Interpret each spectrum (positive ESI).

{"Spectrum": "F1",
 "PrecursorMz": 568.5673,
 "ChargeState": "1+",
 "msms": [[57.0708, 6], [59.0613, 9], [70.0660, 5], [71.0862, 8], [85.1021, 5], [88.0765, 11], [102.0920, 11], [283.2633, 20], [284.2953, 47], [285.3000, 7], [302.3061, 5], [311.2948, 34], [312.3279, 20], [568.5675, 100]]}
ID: Composition C36H74NO3+; not identified further. Class: Fatty Acyls. Retention 837 s.
Peak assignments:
57.0708 C4H9+
71.0862 C5H11+
85.1021 C6H13+
283.2633 C18H35O2+
284.2953 C18H38NO+
302.3061 C18H40NO2+
311.2948 C20H39O2+
312.3279 C20H42NO+
568.5675 precursor

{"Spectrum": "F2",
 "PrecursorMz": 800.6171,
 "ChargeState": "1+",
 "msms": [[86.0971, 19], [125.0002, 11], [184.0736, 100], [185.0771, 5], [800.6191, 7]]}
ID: Composition C45H87NO8P+; not identified further. Class: Glycerophospholipids. Retention 806 s.
Peak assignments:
86.0971 C5H12N+
125.0002 C2H6O4P+
184.0736 C5H15NO4P+
800.6191 precursor

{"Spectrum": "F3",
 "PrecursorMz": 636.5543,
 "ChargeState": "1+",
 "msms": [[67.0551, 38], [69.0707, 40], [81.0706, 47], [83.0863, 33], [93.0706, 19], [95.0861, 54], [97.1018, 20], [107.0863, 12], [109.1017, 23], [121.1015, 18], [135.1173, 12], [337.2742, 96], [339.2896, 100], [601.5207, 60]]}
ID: [M+NH4]+ of DG 18:1_18:2, C39H70O5 (rule-based lipid annotation). Retention 823 s.
Peak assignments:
67.0551 C5H7+
69.0707 C5H9+
81.0706 C6H9+
83.0863 C6H11+
93.0706 C7H9+
95.0861 C7H11+
97.1018 C7H13+
107.0863 C8H11+
109.1017 C8H13+
121.1015 C9H13+
135.1173 C10H15+
337.2742 C21H37O3+
339.2896 C21H39O3+
601.5207 C39H69O4+ (loss of H2O + NH3)

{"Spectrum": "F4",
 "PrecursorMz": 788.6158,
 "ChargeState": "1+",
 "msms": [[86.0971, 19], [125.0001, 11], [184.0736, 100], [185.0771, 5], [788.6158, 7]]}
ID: PC 36:1, C44H86NO8P, [M+H]+; phosphatidylcholine by its class-specific fragments. Retention 828 s.
Peak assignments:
86.0971 C5H12N+
125.0001 C2H6O4P+
184.0736 C5H15NO4P+
788.6158 precursor

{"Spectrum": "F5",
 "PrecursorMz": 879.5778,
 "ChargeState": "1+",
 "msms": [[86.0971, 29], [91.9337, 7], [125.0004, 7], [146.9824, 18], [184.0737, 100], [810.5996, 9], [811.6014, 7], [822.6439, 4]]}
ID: No confident match or formula. Retention 822 s.

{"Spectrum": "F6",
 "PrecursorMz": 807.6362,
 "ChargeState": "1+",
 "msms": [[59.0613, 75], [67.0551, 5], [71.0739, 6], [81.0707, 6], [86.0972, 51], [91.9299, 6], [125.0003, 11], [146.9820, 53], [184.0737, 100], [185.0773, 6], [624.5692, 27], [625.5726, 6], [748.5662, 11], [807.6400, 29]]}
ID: Composition C45H89N2NaO6P+; not identified further. Class: Sphingolipids. Retention 835 s.
Peak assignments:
59.0613 C2H7N2+
67.0551 C5H7+
81.0707 C6H9+
86.0972 C5H12N+
748.5662 C42H80NNaO6P+ (loss of C3H9N)
807.6400 precursor

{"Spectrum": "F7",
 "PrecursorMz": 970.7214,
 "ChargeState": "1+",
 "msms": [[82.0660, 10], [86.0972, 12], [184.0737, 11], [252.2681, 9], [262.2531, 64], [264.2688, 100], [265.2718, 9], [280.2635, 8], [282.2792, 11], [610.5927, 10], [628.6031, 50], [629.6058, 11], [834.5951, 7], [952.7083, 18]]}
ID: Ion C54H100NO13+, likely [M+H]+ of C54H99NO13; structure open. Class: Sphingolipids. Retention 805 s.
Peak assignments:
82.0660 C5H8N+
86.0972 C5H12N+
184.0737 C9H12O4+•
262.2531 C18H32N+
264.2688 C18H34N+
280.2635 C18H34NO+
282.2792 C18H36NO+
834.5951 C44H84NO13+
952.7083 C54H98NO12+ (loss of H2O)

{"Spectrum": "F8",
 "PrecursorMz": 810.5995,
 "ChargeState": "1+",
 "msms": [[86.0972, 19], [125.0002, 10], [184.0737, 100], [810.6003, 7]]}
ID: Ion C46H85NO8P+, likely [M+H]+ of C46H84NO8P; structure open. Retention 814 s.
Peak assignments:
86.0972 C5H12N+
125.0002 C2H6O4P+
184.0737 C5H15NO4P+
810.6003 precursor

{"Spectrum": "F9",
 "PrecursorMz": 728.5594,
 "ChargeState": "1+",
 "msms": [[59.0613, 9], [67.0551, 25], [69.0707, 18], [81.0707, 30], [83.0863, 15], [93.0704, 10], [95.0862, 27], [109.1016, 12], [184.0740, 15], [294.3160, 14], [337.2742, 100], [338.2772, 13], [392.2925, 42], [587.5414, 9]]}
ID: Composition C41H79NO7P+; not identified further. Retention 816 s.
Peak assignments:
67.0551 C5H7+
69.0707 C5H9+
81.0707 C6H9+
83.0863 C6H11+
93.0704 C7H9+
95.0862 C7H11+
109.1016 C8H13+
184.0740 C5H15NO4P+
294.3160 C20H40N+
337.2742 C21H37O3+
392.2925 C20H43NO4P+
587.5414 C39H71O3+

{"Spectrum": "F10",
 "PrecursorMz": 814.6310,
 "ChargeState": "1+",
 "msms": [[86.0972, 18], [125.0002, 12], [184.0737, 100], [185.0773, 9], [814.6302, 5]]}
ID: PC 38:2, C46H88NO8P, [M+H]+; phosphatidylcholine by its class-specific fragments. Retention 833 s.
Peak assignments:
86.0972 C5H12N+
125.0002 C2H6O4P+
184.0737 C5H15NO4P+
814.6302 precursor

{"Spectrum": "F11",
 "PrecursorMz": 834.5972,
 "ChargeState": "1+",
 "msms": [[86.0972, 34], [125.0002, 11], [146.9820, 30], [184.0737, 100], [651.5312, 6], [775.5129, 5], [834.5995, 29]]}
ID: Lipid PC 40:6 (C48H84NO8P, [M+H]+); chains and positions are not fixed. Retention 805 s.
Peak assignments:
86.0972 C5H12N+
125.0002 C2H6O4P+
184.0737 C5H15NO4P+
834.5995 precursor

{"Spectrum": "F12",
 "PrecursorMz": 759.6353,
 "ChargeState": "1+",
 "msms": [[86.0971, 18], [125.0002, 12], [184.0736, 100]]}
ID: Fragments are those of a sphingomyelin. Mass fits SM 38:1;O2, C43H87N2O6P, as [M+H]+. Retention 824 s.
Peak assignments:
86.0971 C5H12N+
125.0002 C2H6O4P+
184.0736 C5H15NO4P+

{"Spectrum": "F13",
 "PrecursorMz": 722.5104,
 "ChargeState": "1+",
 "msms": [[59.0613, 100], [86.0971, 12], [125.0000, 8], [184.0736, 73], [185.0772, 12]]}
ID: The ion is best explained as C41H73NO7P+. Retention 811 s.
Peak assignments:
86.0971 C5H12N+
125.0000 C2H6O4P+
184.0736 C5H15NO4P+

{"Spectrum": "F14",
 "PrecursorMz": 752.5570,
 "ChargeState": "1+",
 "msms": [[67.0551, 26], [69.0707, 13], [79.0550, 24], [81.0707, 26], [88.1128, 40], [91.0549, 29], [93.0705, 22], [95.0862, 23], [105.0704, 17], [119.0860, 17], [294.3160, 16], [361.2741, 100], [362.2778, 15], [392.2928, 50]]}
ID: Tentative: PE O-38:5 (C43H78NO7P, [M+H]+). Retention 803 s.
Peak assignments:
91.0549 C7H7+
93.0705 C7H9+
95.0862 C7H11+
105.0704 C8H9+
119.0860 C9H11+
294.3160 C20H40N+
361.2741 C23H37O3+
392.2928 C20H43NO4P+

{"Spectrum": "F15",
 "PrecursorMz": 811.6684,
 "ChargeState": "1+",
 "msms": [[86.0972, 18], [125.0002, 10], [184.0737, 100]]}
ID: sphingomyelin; SM 42:3;O2; C47H91N2O6P; [M+H]+. Retention 815 s.
Peak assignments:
86.0972 C5H12N+
125.0002 C2H6O4P+
184.0737 C5H15NO4P+

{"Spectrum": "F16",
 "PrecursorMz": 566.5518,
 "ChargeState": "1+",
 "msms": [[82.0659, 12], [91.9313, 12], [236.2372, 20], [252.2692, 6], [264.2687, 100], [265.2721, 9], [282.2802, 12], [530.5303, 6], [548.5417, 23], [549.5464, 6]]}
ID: Fragments are those of a ceramide. Mass fits Cer 18:1;O2/18:0, C36H71NO3, as [M+H]+. Double-bond positions are not determined. Retention 818 s.
Peak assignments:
82.0659 C5H8N+
236.2372 C16H30N+
252.2692 C17H34N+
264.2687 C18H34N+
282.2802 C18H36NO+
530.5303 C36H68NO+ (loss of 2 H2O)
548.5417 C36H70NO2+ (loss of H2O)

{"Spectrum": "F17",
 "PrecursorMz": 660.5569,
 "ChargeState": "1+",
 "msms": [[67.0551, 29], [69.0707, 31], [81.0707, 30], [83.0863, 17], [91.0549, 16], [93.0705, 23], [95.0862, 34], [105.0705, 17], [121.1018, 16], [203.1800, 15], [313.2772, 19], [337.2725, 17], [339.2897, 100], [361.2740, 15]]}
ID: Ion C41H74NO5+, likely [M+NH4]+ of C41H70O5; structure open. Class: Glycerolipids. Retention 807 s.
Peak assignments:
67.0551 C5H7+
69.0707 C5H9+
81.0707 C6H9+
83.0863 C6H11+
91.0549 C7H7+
93.0705 C7H9+
95.0862 C7H11+
105.0705 C8H9+
121.1018 C9H13+
203.1800 C15H23+
313.2772 C19H37O3+
339.2897 C21H39O3+
361.2740 C23H37O3+

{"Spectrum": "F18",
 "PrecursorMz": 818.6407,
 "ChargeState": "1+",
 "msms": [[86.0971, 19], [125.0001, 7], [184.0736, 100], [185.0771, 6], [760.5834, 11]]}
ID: Composition C47H90NNaO6P+; not identified further. This ion alone may not settle the call. Retention 825 s.
Peak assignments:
86.0971 C5H12N+
760.5834 C44H82NaO6P+•

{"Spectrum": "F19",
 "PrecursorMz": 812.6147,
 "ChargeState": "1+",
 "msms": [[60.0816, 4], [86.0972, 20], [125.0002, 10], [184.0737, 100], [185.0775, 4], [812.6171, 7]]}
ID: Fragments are those of a phosphatidylcholine. Mass fits PC 38:3, C46H86NO8P, as [M+H]+. Retention 807 s.
Peak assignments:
60.0816 C3H10N+
86.0972 C5H12N+
125.0002 C2H6O4P+
184.0737 C5H15NO4P+
812.6171 precursor

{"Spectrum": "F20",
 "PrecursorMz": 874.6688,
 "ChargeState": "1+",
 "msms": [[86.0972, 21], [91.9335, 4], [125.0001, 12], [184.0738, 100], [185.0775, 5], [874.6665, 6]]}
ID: ether phosphatidylcholine; PC O-44:7; C52H92NO7P; [M+H]+. Retention 836 s.
Peak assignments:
86.0972 C5H12N+
125.0001 C2H6O4P+
184.0738 C5H15NO4P+
874.6665 precursor

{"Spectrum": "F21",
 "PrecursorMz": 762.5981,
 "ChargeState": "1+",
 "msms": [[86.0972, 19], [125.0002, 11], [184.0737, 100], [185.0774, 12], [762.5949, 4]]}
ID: Level 3: PC 34:0 | C42H84NO8P | [M+H]+. Retention 837 s.
Peak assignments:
86.0972 C5H12N+
125.0002 C2H6O4P+
184.0737 C5H15NO4P+

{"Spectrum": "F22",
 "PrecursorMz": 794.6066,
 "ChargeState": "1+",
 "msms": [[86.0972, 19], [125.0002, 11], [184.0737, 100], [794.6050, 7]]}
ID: Level 3: PC O-38:5 | C46H84NO7P | [M+H]+. Retention 804 s.
Peak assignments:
86.0972 C5H12N+
125.0002 C2H6O4P+
184.0737 C5H15NO4P+
794.6050 precursor

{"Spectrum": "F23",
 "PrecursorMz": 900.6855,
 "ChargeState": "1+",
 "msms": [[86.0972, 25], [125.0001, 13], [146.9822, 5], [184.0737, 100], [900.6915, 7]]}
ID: Composition C54H95NO7P+; not identified further. Class: Glycerophospholipids. Retention 834 s.
Peak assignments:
86.0972 C5H12N+
125.0001 C2H6O4P+
184.0737 C5H15NO4P+
900.6915 precursor

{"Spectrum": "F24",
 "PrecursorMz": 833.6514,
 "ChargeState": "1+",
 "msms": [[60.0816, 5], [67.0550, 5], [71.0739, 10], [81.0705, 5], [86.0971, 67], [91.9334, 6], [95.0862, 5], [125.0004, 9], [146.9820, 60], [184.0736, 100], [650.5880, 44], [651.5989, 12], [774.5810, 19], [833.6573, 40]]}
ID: Composition C47H91N2NaO6P+; not identified further. Class: Sphingolipids. Retention 815 s.
Peak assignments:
60.0816 C3H10N+
67.0550 C5H7+
81.0705 C6H9+
86.0971 C5H12N+
95.0862 C7H11+
774.5810 C44H82NNaO6P+ (loss of C3H9N)
833.6573 precursor

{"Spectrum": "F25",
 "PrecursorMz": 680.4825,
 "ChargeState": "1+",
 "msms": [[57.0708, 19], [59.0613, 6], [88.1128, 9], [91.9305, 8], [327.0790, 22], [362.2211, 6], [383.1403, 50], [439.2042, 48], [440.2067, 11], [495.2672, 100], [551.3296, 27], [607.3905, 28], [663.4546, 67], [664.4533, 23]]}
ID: Composition C42H67NO4P+; not identified further. Retention 823 s.
Peak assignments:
57.0708 C4H9+
327.0790 C18H16O4P+
383.1403 C22H24O4P+
439.2042 C26H32O4P+
495.2672 C30H40O4P+
551.3296 C34H48O4P+
607.3905 C38H56O4P+ (loss of C4H11N)
663.4546 C42H64O4P+ (loss of NH3)
664.4533 C41H63NO4P+ (loss of CH4)

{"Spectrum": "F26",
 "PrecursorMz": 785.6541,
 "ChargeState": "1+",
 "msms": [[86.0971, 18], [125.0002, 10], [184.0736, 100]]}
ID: sphingomyelin; SM 40:2;O2; C45H89N2O6P; [M+H]+. Retention 828 s.
Peak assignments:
86.0971 C5H12N+
125.0002 C2H6O4P+
184.0736 C5H15NO4P+

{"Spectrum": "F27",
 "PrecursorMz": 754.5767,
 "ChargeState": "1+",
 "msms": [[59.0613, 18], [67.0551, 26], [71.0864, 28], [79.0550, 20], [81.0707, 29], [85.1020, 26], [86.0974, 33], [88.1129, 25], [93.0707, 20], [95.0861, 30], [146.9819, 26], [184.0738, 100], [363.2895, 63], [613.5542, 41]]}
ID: Composition C43H81NO7P+; not identified further. Retention 822 s.
Peak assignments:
67.0551 C5H7+
71.0864 C5H11+
79.0550 C6H7+
81.0707 C6H9+
85.1020 C6H13+
86.0974 C5H12N+
88.1129 C5H14N+
93.0707 C7H9+
95.0861 C7H11+
184.0738 C5H15NO4P+
363.2895 C23H39O3+

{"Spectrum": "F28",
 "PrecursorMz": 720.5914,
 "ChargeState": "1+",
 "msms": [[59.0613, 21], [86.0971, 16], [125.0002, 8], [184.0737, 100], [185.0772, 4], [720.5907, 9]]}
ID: Lipid: PC O-32:0 (C40H82NO7P, [M+H]+). Retention 815 s.
Peak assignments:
86.0971 C5H12N+
125.0002 C2H6O4P+
184.0737 C5H15NO4P+
720.5907 precursor

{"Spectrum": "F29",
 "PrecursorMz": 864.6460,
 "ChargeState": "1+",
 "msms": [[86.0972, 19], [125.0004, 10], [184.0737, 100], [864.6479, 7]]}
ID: Ion C50H91NO8P+, likely [M+H]+ of C50H90NO8P; structure open. Class: Glycerophospholipids. Retention 809 s.
Peak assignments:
86.0972 C5H12N+
125.0004 C2H6O4P+
184.0737 C5H15NO4P+
864.6479 precursor

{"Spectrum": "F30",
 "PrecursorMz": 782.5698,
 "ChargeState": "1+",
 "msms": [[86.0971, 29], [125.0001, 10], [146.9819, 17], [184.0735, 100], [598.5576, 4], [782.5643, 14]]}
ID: Composition C42H82NNaO8P+; not identified further. Retention 829 s.
Peak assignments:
86.0971 C5H12N+
146.9819 C2H5NaO4P+
782.5643 precursor

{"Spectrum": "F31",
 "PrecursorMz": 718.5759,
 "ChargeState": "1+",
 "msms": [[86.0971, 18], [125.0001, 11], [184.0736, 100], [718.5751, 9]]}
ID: Level 3: PC O-32:1 | C40H80NO7P | [M+H]+. Retention 806 s.
Peak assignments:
86.0971 C5H12N+
125.0001 C2H6O4P+
184.0736 C5H15NO4P+
718.5751 precursor

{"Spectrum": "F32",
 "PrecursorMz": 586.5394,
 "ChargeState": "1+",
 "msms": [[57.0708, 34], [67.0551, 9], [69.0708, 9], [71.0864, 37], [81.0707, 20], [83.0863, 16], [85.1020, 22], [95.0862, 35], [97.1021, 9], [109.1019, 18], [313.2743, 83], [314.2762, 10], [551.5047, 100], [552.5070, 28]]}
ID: Head-group and chain ions give diacylglycerol: DG 16:0_16:0, C35H68O5, [M+NH4]+. Retention 838 s.
Peak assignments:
57.0708 C4H9+
67.0551 C5H7+
69.0708 C5H9+
71.0864 C5H11+
81.0707 C6H9+
83.0863 C6H11+
85.1020 C6H13+
95.0862 C7H11+
97.1021 C7H13+
109.1019 C8H13+
313.2743 C19H37O3+
551.5047 C35H67O4+ (loss of H2O + NH3)

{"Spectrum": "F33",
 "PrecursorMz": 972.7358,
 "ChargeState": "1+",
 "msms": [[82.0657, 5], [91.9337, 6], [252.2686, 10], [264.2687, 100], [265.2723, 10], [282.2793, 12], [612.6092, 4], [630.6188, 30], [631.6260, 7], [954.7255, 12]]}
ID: Ion C54H102NO13+, likely [M+H]+ of C54H101NO13; structure open. Class: Sphingolipids. Retention 828 s.
Peak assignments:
82.0657 C5H8N+
252.2686 C17H34N+
264.2687 C18H34N+
282.2793 C18H36NO+
612.6092 C42H78NO+
630.6188 C42H80NO2+
954.7255 C54H100NO12+ (loss of H2O)

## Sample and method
Species: Homo sapiens
Mass spectrometer: Q-Exactive
Preparation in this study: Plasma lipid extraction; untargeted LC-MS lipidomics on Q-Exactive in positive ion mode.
Method: positive mode LC-MS, Q-Exactive
Material: plasma
Clinical group: early-stage lung cancer
Title: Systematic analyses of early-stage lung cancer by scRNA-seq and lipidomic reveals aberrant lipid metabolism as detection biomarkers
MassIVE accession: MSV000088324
